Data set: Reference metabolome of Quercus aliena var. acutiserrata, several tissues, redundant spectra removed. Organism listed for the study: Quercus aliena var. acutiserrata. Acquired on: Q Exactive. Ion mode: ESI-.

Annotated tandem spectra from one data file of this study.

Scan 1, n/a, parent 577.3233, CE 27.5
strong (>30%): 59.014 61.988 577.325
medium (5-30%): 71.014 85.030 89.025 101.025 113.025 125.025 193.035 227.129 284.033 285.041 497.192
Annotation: Formula only (level 4): ion C29H45N4O8-; adduct uncertain.
Peaks:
  59.014 = C2H3O2-
  71.014 = C3H3O2-
  85.030 = C4H5O2-
  89.025 = C3H5O3-
  101.025 = C4H5O3-
  113.025 = C5H5O3-
  125.025 = C6H5O3-
  193.035 = C6H9O7-
  227.129 = C12H19O4-
  285.041 = C15H9O6-
  577.325 = precursor

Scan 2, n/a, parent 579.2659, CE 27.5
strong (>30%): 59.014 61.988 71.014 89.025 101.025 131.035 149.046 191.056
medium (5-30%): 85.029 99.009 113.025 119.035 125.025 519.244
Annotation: Ion formula C26H43O14-; adduct and structure open. Confidence 1.00.
Peaks:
  59.014 = C2H3O2-
  71.014 = C3H3O2-
  85.029 = C4H5O2-
  89.025 = C3H5O3-
  99.009 = C4H3O3-
  101.025 = C4H5O3-
  113.025 = C5H5O3-
  119.035 = C4H7O4-
  125.025 = C6H5O3-
  131.035 = C5H7O4-
  149.046 = C5H9O5-
  191.056 = C7H11O6-
  519.244 = C24H39O12- (C2H4O2 lost)

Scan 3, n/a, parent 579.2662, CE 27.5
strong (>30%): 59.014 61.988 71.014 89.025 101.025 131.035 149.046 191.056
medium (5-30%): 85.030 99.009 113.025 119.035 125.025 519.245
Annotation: Ion formula C26H43O14-; adduct and structure open. Confidence 1.00.
Peaks:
  59.014 = C2H3O2-
  71.014 = C3H3O2-
  85.030 = C4H5O2-
  89.025 = C3H5O3-
  99.009 = C4H3O3-
  101.025 = C4H5O3-
  113.025 = C5H5O3-
  119.035 = C4H7O4-
  125.025 = C6H5O3-
  131.035 = C5H7O4-
  149.046 = C5H9O5-
  191.056 = C7H11O6-
  519.245 = C24H39O12- (C2H4O2 lost)

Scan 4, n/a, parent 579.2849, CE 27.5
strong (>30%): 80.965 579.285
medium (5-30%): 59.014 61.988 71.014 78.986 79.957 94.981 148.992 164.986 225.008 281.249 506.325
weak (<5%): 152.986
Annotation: Ion formula C27H47O11S-; adduct and structure open. Likely class: Glycerolipids. Confidence 0.99.
Peaks:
  59.014 = C2H3O2-
  71.014 = C3H3O2-
  78.986 = CH3O2S-
  80.965 = HO3S-
  94.981 = CH3O3S-
  148.992 = C4H5O4S-
  152.986 = C3H5O5S-
  164.986 = C4H5O5S-
  225.008 = C6H9O7S-
  281.249 = C18H33O2-
  579.285 = precursor

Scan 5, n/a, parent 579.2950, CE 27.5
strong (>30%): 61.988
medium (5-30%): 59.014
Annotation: No confident match or formula.

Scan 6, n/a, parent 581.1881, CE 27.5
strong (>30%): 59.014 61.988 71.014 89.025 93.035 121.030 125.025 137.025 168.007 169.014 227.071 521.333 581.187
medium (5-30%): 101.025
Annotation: Ion formula C27H33O14-; adduct and structure open. Confidence 0.97.
Peaks:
  59.014 = C2H3O2-
  71.014 = C3H3O2-
  89.025 = C3H5O3-
  93.035 = C6H5O-
  101.025 = C4H5O3-
  121.030 = C7H5O2-
  125.025 = C6H5O3-
  137.025 = C7H5O3-
  168.007 = C7H4O5-•
  169.014 = C7H5O5-
  227.071 = C14H11O3-
  581.187 = precursor

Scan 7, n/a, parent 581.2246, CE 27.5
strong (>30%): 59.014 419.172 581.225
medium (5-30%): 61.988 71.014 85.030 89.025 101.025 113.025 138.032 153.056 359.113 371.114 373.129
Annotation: Ion formula C28H37O13-; adduct and structure open. Confidence 1.00.
Peaks:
  59.014 = C2H3O2-
  71.014 = C3H3O2-
  85.030 = C4H5O2-
  89.025 = C3H5O3-
  101.025 = C4H5O3-
  113.025 = C5H5O3-
  138.032 = C7H6O3-•
  153.056 = C8H9O3-
  359.113 = C19H19O7-
  371.114 = C20H19O7-
  373.129 = C20H21O7-
  419.172 = C22H27O8- (C6H10O5 lost)
  581.225 = precursor

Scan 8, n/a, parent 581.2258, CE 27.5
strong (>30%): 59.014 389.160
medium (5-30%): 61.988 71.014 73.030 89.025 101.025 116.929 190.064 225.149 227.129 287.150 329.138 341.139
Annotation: Ion formula C28H37O13-; adduct and structure open. Confidence 0.93.
Peaks:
  59.014 = C2H3O2-
  71.014 = C3H3O2-
  73.030 = C3H5O2-
  89.025 = C3H5O3-
  101.025 = C4H5O3-
  225.149 = C13H21O3-
  227.129 = C12H19O4-
  287.150 = C14H23O6-
  341.139 = C20H21O5-
  389.160 = C21H25O7- (C7H12O6 lost)

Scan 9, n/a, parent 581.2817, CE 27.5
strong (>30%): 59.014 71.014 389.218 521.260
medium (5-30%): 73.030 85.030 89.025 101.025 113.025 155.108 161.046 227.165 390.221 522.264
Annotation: Likely formula C24H42O12 ([M+CH3COO]-, ion C26H45O14-). Confidence 0.95.
Peaks:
  59.014 = C2H3O2-
  71.014 = C3H3O2-
  73.030 = C3H5O2-
  85.030 = C4H5O2-
  89.025 = C3H5O3-
  101.025 = C4H5O3-
  113.025 = C5H5O3-
  155.108 = C9H15O2-
  161.046 = C6H9O5-
  227.165 = C13H23O3-
  389.218 = C19H33O8- (C7H12O6 lost)
  521.260 = C24H41O12- (C2H4O2 lost)

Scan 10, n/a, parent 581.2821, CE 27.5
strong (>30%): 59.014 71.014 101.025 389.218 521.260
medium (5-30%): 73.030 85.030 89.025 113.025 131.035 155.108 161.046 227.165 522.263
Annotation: Likely formula C24H42O12 ([M+CH3COO]-, ion C26H45O14-). Confidence 0.94.
Peaks:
  59.014 = C2H3O2-
  71.014 = C3H3O2-
  73.030 = C3H5O2-
  85.030 = C4H5O2-
  89.025 = C3H5O3-
  101.025 = C4H5O3-
  113.025 = C5H5O3-
  131.035 = C5H7O4-
  155.108 = C9H15O2-
  161.046 = C6H9O5-
  227.165 = C13H23O3-
  389.218 = C19H33O8- (C7H12O6 lost)
  521.260 = C24H41O12- (C2H4O2 lost)

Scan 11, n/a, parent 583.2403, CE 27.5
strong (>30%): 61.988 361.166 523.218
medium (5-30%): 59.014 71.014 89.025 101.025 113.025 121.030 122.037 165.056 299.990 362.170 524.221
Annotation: Ion formula C28H39O13-; adduct and structure open. Confidence 1.00.
Peaks:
  59.014 = C2H3O2-
  71.014 = C3H3O2-
  89.025 = C3H5O3-
  101.025 = C4H5O3-
  113.025 = C5H5O3-
  121.030 = C7H5O2-
  165.056 = C9H9O3-
  361.166 = C20H25O6-
  523.218 = C26H35O11- (C2H4O2 lost)

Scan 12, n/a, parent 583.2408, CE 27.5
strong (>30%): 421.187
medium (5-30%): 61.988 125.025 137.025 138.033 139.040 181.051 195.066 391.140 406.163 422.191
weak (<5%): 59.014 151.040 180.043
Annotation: Likely formula C28H40O13 ([M-H]-, ion C28H39O13-). Likely class: Lignan glycosides. Confidence 0.99.
Peaks:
  59.014 = C2H3O2-
  125.025 = C6H5O3-
  137.025 = C7H5O3-
  139.040 = C7H7O3-
  151.040 = C8H7O3-
  181.051 = C9H9O4-
  195.066 = C10H11O4-
  391.140 = C20H23O8- (C8H16O5 lost)
  406.163 = C21H26O8-•
  421.187 = C22H29O8- (C6H10O5 lost)

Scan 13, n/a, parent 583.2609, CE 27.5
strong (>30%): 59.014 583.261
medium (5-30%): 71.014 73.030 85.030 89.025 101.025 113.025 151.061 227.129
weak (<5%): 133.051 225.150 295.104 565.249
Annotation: Likely formula C25H44O15 ([M-H]-, ion C25H43O15-). Confidence 0.99.
Peaks:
  59.014 = C2H3O2-
  71.014 = C3H3O2-
  73.030 = C3H5O2-
  85.030 = C4H5O2-
  89.025 = C3H5O3-
  101.025 = C4H5O3-
  113.025 = C5H5O3-
  133.051 = C5H9O4-
  151.061 = C5H11O5-
  225.150 = C13H21O3-
  227.129 = C12H19O4-
  295.104 = C11H19O9-
  565.249 = C25H41O14- (H2O lost)
  583.261 = precursor

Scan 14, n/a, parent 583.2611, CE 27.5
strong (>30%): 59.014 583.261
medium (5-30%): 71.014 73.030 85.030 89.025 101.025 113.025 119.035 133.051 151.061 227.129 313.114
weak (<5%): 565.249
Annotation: Likely formula C25H44O15 ([M-H]-, ion C25H43O15-). Confidence 0.99.
Peaks:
  59.014 = C2H3O2-
  71.014 = C3H3O2-
  73.030 = C3H5O2-
  85.030 = C4H5O2-
  89.025 = C3H5O3-
  101.025 = C4H5O3-
  113.025 = C5H5O3-
  119.035 = C4H7O4-
  133.051 = C5H9O4-
  151.061 = C5H11O5-
  227.129 = C12H19O4-
  313.114 = C11H21O10-
  565.249 = C25H41O14- (H2O lost)
  583.261 = precursor

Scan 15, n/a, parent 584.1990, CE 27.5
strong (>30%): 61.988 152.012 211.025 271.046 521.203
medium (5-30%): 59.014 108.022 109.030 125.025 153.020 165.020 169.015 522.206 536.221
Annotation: Ion formula C26H34NO14-; adduct and structure open. Confidence 0.95.
Peaks:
  59.014 = C2H3O2-
  108.022 = C6H4O2-•
  109.030 = C6H5O2-
  125.025 = C6H5O3-
  152.012 = C7H4O4-•
  153.020 = C7H5O4-
  165.020 = C8H5O4-
  169.015 = C7H5O5-
  211.025 = C9H7O6-
  271.046 = C11H11O8-

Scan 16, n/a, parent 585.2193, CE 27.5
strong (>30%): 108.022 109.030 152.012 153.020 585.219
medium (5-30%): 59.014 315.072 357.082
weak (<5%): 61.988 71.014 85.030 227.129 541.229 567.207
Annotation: Likely formula C27H38O14 ([M-H]-, ion C27H37O14-). Confidence 0.95.
Peaks:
  59.014 = C2H3O2-
  71.014 = C3H3O2-
  85.030 = C4H5O2-
  108.022 = C6H4O2-•
  109.030 = C6H5O2-
  152.012 = C7H4O4-•
  153.020 = C7H5O4-
  227.129 = C12H19O4-
  315.072 = C13H15O9-
  357.082 = C15H17O10-
  541.229 = C26H37O12- (CO2 lost)
  567.207 = C27H35O13- (H2O lost)
  585.219 = precursor

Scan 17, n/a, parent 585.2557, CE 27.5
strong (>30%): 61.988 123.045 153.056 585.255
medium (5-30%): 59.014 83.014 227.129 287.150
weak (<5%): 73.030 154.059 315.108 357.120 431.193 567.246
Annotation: Ion formula C28H41O13-; adduct and structure open. Confidence 0.94.
Peaks:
  59.014 = C2H3O2-
  73.030 = C3H5O2-
  83.014 = C4H3O2-
  123.045 = C7H7O2-
  153.056 = C8H9O3-
  227.129 = C12H19O4-
  287.150 = C14H23O6-
  315.108 = C14H19O8-
  357.120 = C16H21O9-
  431.193 = C20H31O10- (C8H10O3 lost)
  585.255 = precursor

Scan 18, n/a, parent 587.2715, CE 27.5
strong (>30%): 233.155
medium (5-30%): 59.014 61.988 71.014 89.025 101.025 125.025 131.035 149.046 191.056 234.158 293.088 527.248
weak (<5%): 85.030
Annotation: Likely formula C26H40O11 ([M+CH3COO]-, ion C28H43O13-). Confidence 0.92.
Peaks:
  59.014 = C2H3O2-
  71.014 = C3H3O2-
  89.025 = C3H5O3-
  101.025 = C4H5O3-
  125.025 = C6H5O3-
  131.035 = C5H7O4-
  149.046 = C5H9O5-
  191.056 = C7H11O6-
  233.155 = C15H21O2-
  293.088 = C11H17O9-
  527.248 = C26H39O11- (C2H4O2 lost)

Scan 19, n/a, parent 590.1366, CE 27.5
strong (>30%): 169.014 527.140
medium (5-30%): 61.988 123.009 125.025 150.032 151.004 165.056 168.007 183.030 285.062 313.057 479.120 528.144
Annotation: No annotation.

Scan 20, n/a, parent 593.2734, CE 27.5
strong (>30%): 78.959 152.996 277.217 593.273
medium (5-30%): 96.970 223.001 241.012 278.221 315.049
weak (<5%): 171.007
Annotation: [M-H]- of LPI 18:3, C27H47O12P (rule-based lipid annotation).
Peaks:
  78.959 = O3P-
  96.970 = H2O4P-
  152.996 = C3H6O5P-
  223.001 = C6H8O7P-
  241.012 = C6H10O8P-
  277.217 = C18H29O2-
  315.049 = C9H16O10P-
  593.273 = precursor

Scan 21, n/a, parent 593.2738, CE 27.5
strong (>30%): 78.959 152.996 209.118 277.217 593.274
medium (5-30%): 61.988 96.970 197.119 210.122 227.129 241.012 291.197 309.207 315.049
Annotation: lysophosphatidylinositol; LPI 18:3; C27H47O12P; [M-H]-.
Peaks:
  78.959 = O3P-
  96.970 = H2O4P-
  152.996 = C3H6O5P-
  197.119 = C11H17O3-
  209.118 = C12H17O3-
  227.129 = C12H19O4-
  241.012 = C6H10O8P-
  277.217 = C18H29O2-
  291.197 = C18H27O3-
  309.207 = C18H29O4-
  315.049 = C9H16O10P-
  593.274 = precursor

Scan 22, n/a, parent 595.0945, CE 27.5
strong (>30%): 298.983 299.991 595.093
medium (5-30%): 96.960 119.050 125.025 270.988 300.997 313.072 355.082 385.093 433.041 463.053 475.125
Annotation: Likely formula C25H24O17 ([M-H]-, ion C25H23O17-). Confidence 0.97.
Peaks:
  119.050 = C8H7O-
  125.025 = C6H5O3-
  313.072 = C17H13O6-
  355.082 = C19H15O7-
  385.093 = C20H17O8-
  433.041 = C19H13O12- (C6H10O5 lost)
  463.053 = C20H15O13- (C5H8O4 lost)
  595.093 = precursor

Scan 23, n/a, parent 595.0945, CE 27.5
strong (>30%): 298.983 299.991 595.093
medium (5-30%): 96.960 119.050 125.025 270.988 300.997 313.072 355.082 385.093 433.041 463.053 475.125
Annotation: Likely formula C25H24O17 ([M-H]-, ion C25H23O17-). Confidence 0.97.
Peaks:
  119.050 = C8H7O-
  125.025 = C6H5O3-
  313.072 = C17H13O6-
  355.082 = C19H15O7-
  385.093 = C20H17O8-
  433.041 = C19H13O12- (C6H10O5 lost)
  463.053 = C20H15O13- (C5H8O4 lost)
  595.093 = precursor

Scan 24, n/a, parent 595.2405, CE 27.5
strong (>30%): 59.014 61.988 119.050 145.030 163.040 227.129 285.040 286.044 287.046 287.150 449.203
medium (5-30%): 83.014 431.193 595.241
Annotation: Formula only (level 4): ion C33H34F3N2O5-; adduct uncertain.
Peaks:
  59.014 = C2H3O2-
  83.014 = C4H3O2-
  119.050 = C8H7O-
  145.030 = C9H5O2-
  163.040 = C9H7O3-
  227.129 = C12H19O4-
  431.193 = C30H24FN2- (C3H10F2O5 lost)
  595.241 = precursor

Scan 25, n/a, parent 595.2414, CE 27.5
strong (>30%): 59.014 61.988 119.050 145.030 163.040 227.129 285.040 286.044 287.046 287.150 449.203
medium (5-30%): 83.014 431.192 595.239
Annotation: Level 4: C33H34F3N2O5-.
Peaks:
  59.014 = C2H3O2-
  83.014 = C4H3O2-
  119.050 = C8H7O-
  145.030 = C9H5O2-
  163.040 = C9H7O3-
  227.129 = C12H19O4-
  431.192 = C30H24FN2- (C3H10F2O5 lost)
  595.239 = precursor

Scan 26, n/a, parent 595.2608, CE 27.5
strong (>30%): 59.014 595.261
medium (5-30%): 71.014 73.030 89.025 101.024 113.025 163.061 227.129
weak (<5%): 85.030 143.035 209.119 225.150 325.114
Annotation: Likely formula C26H44O15 ([M-H]-, ion C26H43O15-). Confidence 0.95.
Peaks:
  59.014 = C2H3O2-
  71.014 = C3H3O2-
  73.030 = C3H5O2-
  85.030 = C4H5O2-
  89.025 = C3H5O3-
  101.024 = C4H5O3-
  113.025 = C5H5O3-
  143.035 = C6H7O4-
  163.061 = C6H11O5-
  209.119 = C12H17O3-
  225.150 = C13H21O3-
  227.129 = C12H19O4-
  325.114 = C12H21O10-
  595.261 = precursor

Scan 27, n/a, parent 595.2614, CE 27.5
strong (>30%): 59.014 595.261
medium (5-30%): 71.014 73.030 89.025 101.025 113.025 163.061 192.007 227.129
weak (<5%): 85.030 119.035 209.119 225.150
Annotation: Likely formula C26H44O15 ([M-H]-, ion C26H43O15-). Confidence 0.95.
Peaks:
  59.014 = C2H3O2-
  71.014 = C3H3O2-
  73.030 = C3H5O2-
  85.030 = C4H5O2-
  89.025 = C3H5O3-
  101.025 = C4H5O3-
  113.025 = C5H5O3-
  119.035 = C4H7O4-
  163.061 = C6H11O5-
  209.119 = C12H17O3-
  225.150 = C13H21O3-
  227.129 = C12H19O4-
  595.261 = precursor

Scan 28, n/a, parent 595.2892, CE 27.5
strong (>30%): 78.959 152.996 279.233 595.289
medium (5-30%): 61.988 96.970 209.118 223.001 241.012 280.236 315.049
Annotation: LPI 18:2, C27H49O12P, [M-H]-; lysophosphatidylinositol by its class-specific fragments.
Peaks:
  78.959 = O3P-
  96.970 = H2O4P-
  152.996 = C3H6O5P-
  209.118 = C12H17O3-
  223.001 = C6H8O7P-
  241.012 = C6H10O8P-
  279.233 = C18H31O2-
  315.049 = C9H16O10P-
  595.289 = precursor

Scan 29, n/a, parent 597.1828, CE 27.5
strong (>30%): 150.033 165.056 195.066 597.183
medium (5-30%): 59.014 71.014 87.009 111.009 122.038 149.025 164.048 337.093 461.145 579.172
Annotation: Ion formula C27H33O15-; adduct and structure open. Confidence 0.95.
Peaks:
  59.014 = C2H3O2-
  71.014 = C3H3O2-
  87.009 = C3H3O3-
  111.009 = C5H3O3-
  122.038 = C7H6O2-•
  149.025 = C8H5O3-
  150.033 = C8H6O3-•
  164.048 = C9H8O3-•
  165.056 = C9H9O3-
  195.066 = C10H11O4-
  337.093 = C16H17O8-
  461.145 = C23H25O10- (C4H8O5 lost)
  579.172 = C27H31O14- (H2O lost)
  597.183 = precursor

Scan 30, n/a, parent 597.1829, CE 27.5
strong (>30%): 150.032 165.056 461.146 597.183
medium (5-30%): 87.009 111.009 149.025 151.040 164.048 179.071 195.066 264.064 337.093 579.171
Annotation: Ion formula C27H33O15-; adduct and structure open. Confidence 0.95.
Peaks:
  87.009 = C3H3O3-
  111.009 = C5H3O3-
  149.025 = C8H5O3-
  150.032 = C8H6O3-•
  151.040 = C8H7O3-
  164.048 = C9H8O3-•
  165.056 = C9H9O3-
  179.071 = C10H11O3-
  195.066 = C10H11O4-
  264.064 = C13H12O6-•
  337.093 = C16H17O8-
  461.146 = C23H25O10- (C4H8O5 lost)
  579.171 = C27H31O14- (H2O lost)
  597.183 = precursor

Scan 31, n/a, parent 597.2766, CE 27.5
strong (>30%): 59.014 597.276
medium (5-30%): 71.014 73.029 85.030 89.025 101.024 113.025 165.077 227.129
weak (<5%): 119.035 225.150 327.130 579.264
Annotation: Likely formula C26H46O15 ([M-H]-, ion C26H45O15-). Confidence 0.99.
Peaks:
  59.014 = C2H3O2-
  71.014 = C3H3O2-
  73.029 = C3H5O2-
  85.030 = C4H5O2-
  89.025 = C3H5O3-
  101.024 = C4H5O3-
  113.025 = C5H5O3-
  119.035 = C4H7O4-
  165.077 = C6H13O5-
  225.150 = C13H21O3-
  227.129 = C12H19O4-
  327.130 = C12H23O10-
  579.264 = C26H43O14- (H2O lost)
  597.276 = precursor

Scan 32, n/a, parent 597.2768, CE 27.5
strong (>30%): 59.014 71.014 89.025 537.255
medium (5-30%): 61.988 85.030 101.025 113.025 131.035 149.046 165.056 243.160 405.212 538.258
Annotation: Ion formula C26H45O15-; adduct and structure open. Confidence 0.99.
Peaks:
  59.014 = C2H3O2-
  71.014 = C3H3O2-
  85.030 = C4H5O2-
  89.025 = C3H5O3-
  101.025 = C4H5O3-
  113.025 = C5H5O3-
  131.035 = C5H7O4-
  149.046 = C5H9O5-
  165.056 = C9H9O3-
  243.160 = C13H23O4-
  405.212 = C19H33O9- (C7H12O6 lost)
  537.255 = C24H41O13- (C2H4O2 lost)

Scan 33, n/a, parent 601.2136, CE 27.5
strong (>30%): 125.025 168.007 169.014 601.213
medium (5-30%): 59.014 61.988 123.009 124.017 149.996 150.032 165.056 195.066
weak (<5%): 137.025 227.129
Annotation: Ion formula C27H37O15-; adduct and structure open. Confidence 0.94.
Peaks:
  59.014 = C2H3O2-
  124.017 = C6H4O3-•
  125.025 = C6H5O3-
  137.025 = C7H5O3-
  150.032 = C8H6O3-•
  165.056 = C9H9O3-
  168.007 = C7H4O5-•
  169.014 = C7H5O5-
  195.066 = C10H11O4-
  227.129 = C12H19O4-
  601.213 = precursor
